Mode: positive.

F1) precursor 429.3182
mass = 168.9552 | i = 100; mass = 217.1024 | i = 51; mass = 261.1307 | i = 373 | ann = C10H22NaO6+ loss of C12H24; mass = 261.1646 | i = 44; mass = 429.3166 | i = 1000 | ann = C22H46NaO6+ precursor
Best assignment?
Ion formula C22H46NaO6+; adduct and structure open. Estimated probability 0.92. Retention 9.7 min.

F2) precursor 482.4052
mass = 41.0389 | i = 33; mass = 45.0329 | i = 78 | ann = C2H5O+; mass = 89.0599 | i = 206; mass = 133.0849 | i = 163; mass = 177.1106 | i = 33; mass = 239.1469 | i = 33; mass = 283.1751 | i = 1000 | ann = C12H27O7+ loss of C13H29N; mass = 284.1790 | i = 56; mass = 465.3784 | i = 328 | ann = C25H53O7+ loss of NH3; mass = 482.4046 | i = 614 | ann = C25H56NO7+ precursor
Best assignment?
Ion C25H56NO7+, likely [M+NH4]+ of C25H52O7; structure open. Class: Organooxygen compounds. Estimated probability 0.93. Retention 4.0 min.
Ranked candidates for C25H52O7 [M+NH4]+: CCCCCCCCCCCCCOCCOCCOCCOCCOCCOCCO, p=0.20 | CCCCCCCCCCCC(C)OCCOCCOCCOCCOCCOCCO (in silico), p=0.10 | none of these, p=0.70

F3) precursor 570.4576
mass = 45.0319 | i = 32; mass = 89.0591 | i = 111 | ann = C4H9O2+; mass = 133.0837 | i = 50; mass = 175.0962 | i = 36 | ann = C8H15O4+; mass = 195.1189 | i = 30; mass = 327.2014 | i = 49 | ann = C14H31O8+; mass = 371.2263 | i = 472 | ann = C16H35O9+ loss of C13H29N; mass = 434.8680 | i = 35; mass = 553.4272 | i = 64 | ann = C29H61O9+ loss of NH3; mass = 570.4569 | i = 1000 | ann = C29H64NO9+ precursor
What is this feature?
Ion C29H64NO9+, likely [M+NH4]+ of C29H60O9; structure open. Estimated probability 0.91. Retention 3.9 min.
Ranked candidates for C29H60O9 [M+NH4]+: CCCCCCCCCCCC(C)OCCOCCOCCOCCOCCOCCOCCOCCO, p=0.23 | CCCCCCCCCCCCCOCCOCCOCCOCCOCCOCCOCCOCCO, p=0.06 | CCCCCCC(CCCCCC)OCCOCCOCCOCCOCCOCCOCCOCCO (in silico), p=0.03 | none of these, p=0.68

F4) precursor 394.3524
mass = 45.0323 | i = 122 | ann = C2H5O+; mass = 57.0690 | i = 33; mass = 89.0591 | i = 207; mass = 133.0844 | i = 109; mass = 177.1114 | i = 79; mass = 195.1221 | i = 1000 | ann = C8H19O5+ loss of C13H29N; mass = 195.1956 | i = 33; mass = 196.1242 | i = 32; mass = 377.3260 | i = 115 | ann = C21H45O5+ loss of NH3
Best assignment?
Ion C21H48NO5+, likely [M+NH4]+ of C21H44O5; structure open. Estimated probability 0.95. Retention 4.1 min.
Ranked candidates for C21H44O5 [M+NH4]+: 2-[2-[2-(2-tridecoxyethoxy)ethoxy]ethoxy]ethanol, CCCCCCCCCCCCCOCCOCCOCCOCCO, p=0.13 | 2-[2-[2-(2-tridecan-7-yloxyethoxy)ethoxy]ethoxy]ethanol, CCCCCCC(CCCCCC)OCCOCCOCCOCCO, p=0.06 | CCCCCCCCCCCC(C)OCCOCCOCCOCCO (in silico), p=0.04 | none of these, p=0.77

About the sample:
Sample origin: Thapsia garganica
Preparation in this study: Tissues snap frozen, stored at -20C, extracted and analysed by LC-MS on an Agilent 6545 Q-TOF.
Data set: Thapsia Chemical Defense
